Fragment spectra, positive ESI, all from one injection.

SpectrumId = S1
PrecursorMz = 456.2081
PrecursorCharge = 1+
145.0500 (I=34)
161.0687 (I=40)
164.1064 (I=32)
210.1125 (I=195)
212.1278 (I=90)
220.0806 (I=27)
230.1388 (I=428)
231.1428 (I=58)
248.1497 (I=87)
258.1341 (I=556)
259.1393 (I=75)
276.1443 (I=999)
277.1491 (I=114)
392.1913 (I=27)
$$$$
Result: C18H34NO12+; most likely C18H33NO12 as [M+H]+. No structure assigned. Estimated probability 0.99. RT 0.4 min.
Peak formulas, by exact mass: 210.1125 = C11H16NO3+; 212.1278 = C11H18NO3+; 230.1388 = C11H20NO4+; 248.1497 = C11H22NO5+; 258.1341 = C12H20NO5+; 276.1443 = C12H22NO6+
Candidates for C18H33NO12 [M+H]+, with the chance of each: CC(C)CC(NCC1(O)OCC(O)C(OC2OC(CO)C(O)C(O)C2O)C1O)C(=O)O: 0.10; none of these: 0.90

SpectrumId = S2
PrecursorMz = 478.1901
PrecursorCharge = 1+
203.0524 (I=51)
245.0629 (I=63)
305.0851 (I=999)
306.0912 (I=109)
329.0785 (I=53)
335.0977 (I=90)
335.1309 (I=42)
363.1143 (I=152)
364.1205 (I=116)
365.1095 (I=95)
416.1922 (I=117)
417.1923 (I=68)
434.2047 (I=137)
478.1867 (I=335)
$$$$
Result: C18H33NNaO12+; most likely C18H33NO12 as [M+Na]+. No structure assigned. Estimated probability 0.94. RT 0.4 min.
Peak formulas, by exact mass: 203.0524 = C6H12NaO6+; 245.0629 = C8H14NaO7+; 335.0977 = C13H19O10+; 335.1309 = C12H24NaO9+; 364.1205 = C12H23NNaO10+; 365.1095 = C14H21O11+; 478.1867 = C18H33NNaO12+ precursor

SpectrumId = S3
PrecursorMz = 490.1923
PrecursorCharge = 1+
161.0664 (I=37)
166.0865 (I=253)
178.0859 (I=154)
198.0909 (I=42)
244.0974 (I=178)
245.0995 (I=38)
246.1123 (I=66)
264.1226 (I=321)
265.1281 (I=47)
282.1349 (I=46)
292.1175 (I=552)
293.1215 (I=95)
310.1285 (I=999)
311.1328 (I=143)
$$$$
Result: C21H32NO12+; most likely C21H31NO12 as [M+H]+. No structure assigned. Likely class: Carboxylic acids and derivatives. Estimated probability 0.98. RT 0.4 min.
Peak formulas, by exact mass: 166.0865 = C9H12NO2+; 178.0859 = C10H12NO2+; 198.0909 = C13H12NO+; 244.0974 = C14H14NO3+; 246.1123 = C14H16NO3+; 264.1226 = C14H18NO4+; 282.1349 = C14H20NO5+; 292.1175 = C15H18NO5+; 310.1285 = C15H20NO6+
Candidates for C21H31NO12 [M+H]+, with the chance of each: O=C(O)C(Cc1ccccc1)NCC1(O)OCC(O)C(OC2OC(CO)C(O)C(O)C2O)C1O: 0.24; O=C(O)C(Cc1ccccc1)NCC1(O)OC(CO)C(OC2OC(CO)C(O)C(O)C2O)C1O (in silico): 0.06; none of these: 0.70

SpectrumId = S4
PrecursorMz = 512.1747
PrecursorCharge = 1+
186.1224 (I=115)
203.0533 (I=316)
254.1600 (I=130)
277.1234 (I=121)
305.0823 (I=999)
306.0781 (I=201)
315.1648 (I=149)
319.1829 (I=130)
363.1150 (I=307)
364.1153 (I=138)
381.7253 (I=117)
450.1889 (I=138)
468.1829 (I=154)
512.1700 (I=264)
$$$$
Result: C21H31NNaO12+; most likely C21H31NO12 as [M+Na]+. No structure assigned. Likely class: Carboxylic acids and derivatives. This ion alone may not settle the call. Estimated probability 0.92. RT 0.4 min.
Peak formulas, by exact mass: 203.0533 = C6H12NaO6+; 254.1600 = C10H24NO6+; 277.1234 = C19H17O2+; 305.0823 = C10H18NaO9+; 306.0781 = C9H17NNaO9+; 315.1648 = C12H27O9+; 468.1829 = C20H31NNaO10+; 512.1700 = C21H31NNaO12+ precursor

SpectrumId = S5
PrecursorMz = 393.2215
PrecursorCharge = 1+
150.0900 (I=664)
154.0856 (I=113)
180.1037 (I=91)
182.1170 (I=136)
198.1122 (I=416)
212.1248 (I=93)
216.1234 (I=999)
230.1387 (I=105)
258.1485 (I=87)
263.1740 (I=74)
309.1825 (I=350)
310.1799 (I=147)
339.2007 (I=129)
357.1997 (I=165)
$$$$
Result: C17H33N2O8+; most likely C17H32N2O8 as [M+H]+. No structure assigned. Likely class: Carboxylic acids and derivatives. Estimated probability 0.93. RT 0.6 min.
Peak formulas, by exact mass: 154.0856 = C8H12NO2+; 182.1170 = C10H16NO2+; 198.1122 = C10H16NO3+; 216.1234 = C10H18NO4+; 230.1387 = C11H20NO4+; 258.1485 = C16H20NO2+; 263.1740 = C15H23N2O2+; 309.1825 = C16H25N2O4+; 339.2007 = C15H31O8+; 357.1997 = C17H29N2O6+

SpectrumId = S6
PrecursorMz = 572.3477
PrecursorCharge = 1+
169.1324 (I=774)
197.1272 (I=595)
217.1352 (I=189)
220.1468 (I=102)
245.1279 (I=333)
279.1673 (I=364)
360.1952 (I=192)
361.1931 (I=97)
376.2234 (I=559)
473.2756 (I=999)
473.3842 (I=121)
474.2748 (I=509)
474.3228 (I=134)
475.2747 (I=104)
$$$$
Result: C30H46N5O6+; most likely C30H45N5O6 as [M+H]+. No structure assigned. Likely class: Polypeptides. Estimated probability 0.94. RT 4.3 min.
Peak formulas, by exact mass: 220.1468 = C14H20O2+•; 245.1279 = C14H17N2O2+; 360.1952 = C21H28O5+•; 376.2234 = C20H30N3O4+; 473.2756 = C25H37N4O5+; 474.2748 = C29H36N3O3+
Candidates for C30H45N5O6 [M+H]+, with the chance of each: CC(C)CC(NC(=O)C(Cc1ccccc1)NC(=O)C1CCCN1C(=O)C1CCCN1C(=O)C(N)C(C)C)C(=O)O: 0.45; CCC(C)C(NC(=O)C(Cc1ccccc1)NC(=O)C1CCCN1C(=O)C1CCCN1C(=O)C(N)C(C)C)C(=O)O (in silico): 0.04; none of these: 0.51

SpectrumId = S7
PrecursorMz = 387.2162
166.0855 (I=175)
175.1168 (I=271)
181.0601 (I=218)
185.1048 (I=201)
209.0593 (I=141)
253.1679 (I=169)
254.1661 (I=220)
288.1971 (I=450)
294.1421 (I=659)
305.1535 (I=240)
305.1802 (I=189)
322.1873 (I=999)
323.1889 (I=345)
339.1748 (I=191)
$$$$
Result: Unknown. RT 4.4 min.

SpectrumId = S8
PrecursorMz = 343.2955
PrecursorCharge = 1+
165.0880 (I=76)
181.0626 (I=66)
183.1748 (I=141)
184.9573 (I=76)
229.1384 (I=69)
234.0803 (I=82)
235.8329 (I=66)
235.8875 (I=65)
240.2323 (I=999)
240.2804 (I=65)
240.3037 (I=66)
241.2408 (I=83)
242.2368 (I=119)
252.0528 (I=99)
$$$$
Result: Ion formula C19H39N2O3+; adduct and structure open. Estimated probability 0.93. RT 6.2 min.
Peak formulas, by exact mass: 183.1748 = C12H23O+; 240.2323 = C15H30NO+

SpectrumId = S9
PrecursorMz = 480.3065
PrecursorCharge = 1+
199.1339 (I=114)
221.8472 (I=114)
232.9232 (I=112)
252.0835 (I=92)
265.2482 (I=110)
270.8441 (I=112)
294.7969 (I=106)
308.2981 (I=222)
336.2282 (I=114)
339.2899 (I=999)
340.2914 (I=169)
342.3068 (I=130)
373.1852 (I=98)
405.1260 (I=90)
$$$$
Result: LPE 18:1, C23H46NO7P, [M+H]+; lysophosphatidylethanolamine by its class-specific fragments. Double-bond position and branching are not determined. RT 8.3 min.
Peak formulas, by exact mass: 199.1339 = C11H19O3+; 336.2282 = C16H35NO4P+; 339.2899 = C21H39O3+

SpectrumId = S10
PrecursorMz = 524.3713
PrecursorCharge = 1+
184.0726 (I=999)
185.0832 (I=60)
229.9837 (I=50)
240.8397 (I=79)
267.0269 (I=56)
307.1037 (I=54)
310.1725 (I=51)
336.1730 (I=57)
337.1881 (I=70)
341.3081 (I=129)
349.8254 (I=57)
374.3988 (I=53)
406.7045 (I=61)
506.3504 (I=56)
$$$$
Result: Ion formula C26H55NO7P+; adduct and structure open. Likely class: Glycerophospholipids. Estimated probability 0.99. RT 9.0 min.
Peak formulas, by exact mass: 184.0726 = C5H15NO4P+; 341.3081 = C24H39N+•

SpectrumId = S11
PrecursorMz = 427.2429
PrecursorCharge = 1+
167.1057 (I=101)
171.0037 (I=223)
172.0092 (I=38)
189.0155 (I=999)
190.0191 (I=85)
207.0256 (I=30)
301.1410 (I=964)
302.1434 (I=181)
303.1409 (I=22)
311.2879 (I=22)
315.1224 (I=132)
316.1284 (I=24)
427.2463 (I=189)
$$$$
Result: C24H36NaO5+; most likely C24H36O5 as [M+Na]+. No structure assigned. Likely class: Benzene and substituted derivatives. Estimated probability 0.99. RT 10.3 min.
Peak formulas, by exact mass: 167.1057 = C10H15O2+; 189.0155 = C8H6NaO4+; 301.1410 = C16H22NaO4+; 427.2463 = C24H36NaO5+ precursor
Candidates for C24H36O5 [M+Na]+, with the chance of each: 2-O-octanoyl 1-O-octyl benzene-1,2-dicarboxylate, CCCCCCCCOC(=O)c1ccccc1C(=O)OC(=O)CCCCCCC: 0.49; CCCCC(CC)COC(=O)c1ccccc1C(=O)OC(=O)C(CC)CCCC (in silico): 0.03; none of these: 0.48

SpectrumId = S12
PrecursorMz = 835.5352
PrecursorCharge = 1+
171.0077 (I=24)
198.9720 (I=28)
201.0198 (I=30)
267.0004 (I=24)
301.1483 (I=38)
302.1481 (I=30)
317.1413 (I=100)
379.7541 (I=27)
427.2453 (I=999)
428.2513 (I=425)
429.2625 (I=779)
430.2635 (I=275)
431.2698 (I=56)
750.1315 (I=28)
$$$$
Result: Ion formula C48H76NaO10+; adduct and structure open. Estimated probability 1.00. RT 10.4 min.

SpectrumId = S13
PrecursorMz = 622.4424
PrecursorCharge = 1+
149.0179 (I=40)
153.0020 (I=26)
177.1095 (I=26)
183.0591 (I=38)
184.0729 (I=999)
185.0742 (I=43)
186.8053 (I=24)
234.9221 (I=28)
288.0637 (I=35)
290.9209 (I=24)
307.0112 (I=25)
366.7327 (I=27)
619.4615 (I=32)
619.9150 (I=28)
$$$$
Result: PC 24:0, C32H64NO8P, [M+H]+; phosphatidylcholine by its class-specific fragments. RT 10.7 min.
Peak formulas, by exact mass: 184.0729 = C5H15NO4P+

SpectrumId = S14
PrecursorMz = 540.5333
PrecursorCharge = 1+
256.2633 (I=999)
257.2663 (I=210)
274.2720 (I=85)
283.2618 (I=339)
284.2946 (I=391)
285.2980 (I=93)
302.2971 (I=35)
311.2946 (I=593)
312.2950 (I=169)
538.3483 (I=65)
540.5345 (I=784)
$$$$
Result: Ion formula C34H70NO3+; adduct and structure open. Estimated probability 0.99. RT 11.2 min.
Peak formulas, by exact mass: 256.2633 = C16H34NO+; 274.2720 = C16H36NO2+; 283.2618 = C18H35O2+; 284.2946 = C18H38NO+; 311.2946 = C20H39O2+; 540.5345 = C34H70NO3+ precursor

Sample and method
Preparation in this study: Culture on 10% cheese curd agar 3 days, acetonitrile extraction with sonication 1 h, dried, redissolved in methanol; UPLC C18, water/ACN 0.1% formic acid gradient 10-100% B; Bruker compact or Impact II qTOF.
Study design: Pseudomonas psychrophila JB418 was grown on 10% cheese curd agar and extracted with acetonitrile for LC-MS/MS. Individual biological replicates, a pooled replicate, medium controls and solvent blanks were analysed.
Medium: 10% cheese curd agar
Extract: acetonitrile
Method: Bruker compact qTOF, 90% methanol
Run type: medium control
Dataset: 20200311 Pseudomonas psychrophila sp JB418 MS2
MassIVE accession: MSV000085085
